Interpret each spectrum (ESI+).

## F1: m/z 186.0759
strong (>30%): 84.045 [C4H6NO+] 91.055 [C7H7+ (loss of CH5NO4)] 100.040 [C4H6NO2+ (loss of C4H6O2)] 126.055 [C6H8NO2+ (loss of C2H4O2)] 140.071 [C7H10NO2+ (loss of CH2O2)] 156.081 168.065 [C8H10NO3+ (loss of H2O)]
medium (5-30%): 70.066 [C4H8N+] 86.097 [C5H12N+ (loss of C3O4)] 98.060 [C5H8NO+ (loss of C3H4O3)] 114.055 [C5H8NO2+ (loss of C3H4O2)] 126.092 144.066 [C6H10NO3+ (loss of C2H2O)] 158.097
Annotation: The ion is C8H12NO4+. RT = 7.5 min

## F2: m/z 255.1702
strong (>30%): 70.066 [C4H8N+] 81.070 [C6H9+] 84.081 [C5H10N+] 86.097 [C5H12N+] 98.060 [C5H8NO+] 102.092 [C5H12NO+] 123.117 [C9H15+] 143.094 145.050 159.982 163.977 197.129 [C10H17N2O2+ (loss of C3H6O)] 202.107 212.129 [C11H18NO3+ (loss of C2H5N)]
Annotation: The ion is C13H23N2O3+. This ion alone may not settle the call. RT = 7.7 min

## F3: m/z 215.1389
strong (>30%): 98.061 [C5H8NO+] 169.134 [C9H17N2O+ (loss of CH2O2)] 197.129 [C10H17N2O2+ (loss of H2O)]
medium (5-30%): 70.066 [C4H8N+] 71.050 [C4H7O+] 72.081 [C4H10N+] 86.097 [C5H12N+] 99.092 [C5H11N2+] 124.112 [C8H14N+ (loss of C2H5NO3)] 127.087 [C6H11N2O+ (loss of C4H8O2)] 152.107 [C9H14NO+ (loss of CH5NO2)] 187.144 [C9H19N2O2+ (loss of CO)] 197.108 215.138 [precursor]
Annotation: The ion is C10H19N2O3+. RT = 7.5 min

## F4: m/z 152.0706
strong (>30%): 70.066 [C4H8N+ (loss of C4H2O2)] 84.081 112.076
medium (5-30%): 79.055 [C6H7+ (loss of C2H3NO2)] 83.050 [C5H7O+ (loss of C3H3NO)] 93.070 [C7H9+ (loss of CHNO2)] 97.065 [C6H9O+ (loss of C2HNO)] 107.049 [C7H7O+ (loss of CH3NO)] 107.086 111.044 [C6H7O2+ (loss of C2H3N)] 125.024 125.060 [C7H9O2+ (loss of HCN)] 135.055 135.063
Annotation: The ion is C8H10NO2+. RT = 7.3 min

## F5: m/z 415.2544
strong (>30%): 70.066 [C4H8N+] 72.081 [C4H10N+] 86.097 [C5H12N+] 116.071 [C5H10NO2+]
medium (5-30%): 129.103 [C6H13N2O+] 139.073 [C3H11N2O4+] 171.149 [C9H19N2O+] 183.150 [C10H19N2O+] 199.145 [C10H19N2O2+] 203.103 [C8H15N2O4+] 217.118 [C9H17N2O4+] 231.098 [C9H15N2O5+] 277.139 300.192 [C14H26N3O4+]
Annotation: Ion C19H35N4O6+, likely [M+H]+ of C19H34N4O6; structure open. RT = 7.5 min

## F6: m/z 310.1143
strong (>30%): 136.062 [C5H6N5+]
medium (5-30%): 70.066 [C4H8N+] 110.071 [C5H8N3+] 137.066 138.069 150.077 [C6H8N5+] 266.186
weak (<5%): 138.059
Annotation: Ion C12H16N5O5+, likely [M+H]+ of C12H15N5O5; structure open. RT = 7.4 min.
Candidates for C12H15N5O5 [M+H]+, with the chance of each: CC(=O)OCC1OC(n2cnc3c(N)ncnc32)C(O)C1O 21%; CC(=O)Nc1ncnc2c1ncn2C1OC(CO)C(O)C1O 10%; not listed 69%

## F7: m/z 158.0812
strong (>30%): 84.045 [C4H6NO+ (loss of C3H6O2)] 112.076 [C6H10NO+ (loss of CH2O2)] 140.016 158.081 [precursor]
medium (5-30%): 88.040 [C3H6NO2+ (loss of C4H6O)] 98.060 [C5H8NO+ (loss of C2H4O2)] 98.097 99.081 [C6H11O+ (loss of CHNO2)] 112.022 130.065 130.086 [C6H12NO2+ (loss of CO)] 140.107
weak (<5%): 116.107 130.050
Annotation: The ion is C7H12NO3+. RT = 7.8 min.
Candidates, with the chance of each: 2-(ethylamino)pentanedioic acid, CCNC(CCC(=O)O)C(=O)O as [M+H-H2O]+ 10%; 1-ethyl-5-oxopyrrolidine-2-carboxylic acid, CCN1C(=O)CCC1C(=O)O as [M+H]+ 6%; not listed 84%

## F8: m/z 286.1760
strong (>30%): 70.066 [C4H8N+] 86.097 [C5H12N+] 116.071 [C5H10NO2+] 175.119
medium (5-30%): 72.081 [C4H10N+] 84.045 [C4H6NO+] 84.081 [C5H10N+] 112.087 [C5H10N3+] 114.055 [C5H8NO2+] 126.091 [C7H12NO+] 127.087 [C6H11N2O+] 156.113 [C7H14N3O+] 158.093 [C6H12N3O2+] 271.176
Annotation: Ion C13H24N3O4+, likely [M+H]+ of C13H23N3O4; structure open. RT = 7.5 min

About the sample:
Species: Streptomyces scabies
Instrument: Q Exactive
Run details: extract: methanol; genotype: wild type; medium: OBA
Dataset: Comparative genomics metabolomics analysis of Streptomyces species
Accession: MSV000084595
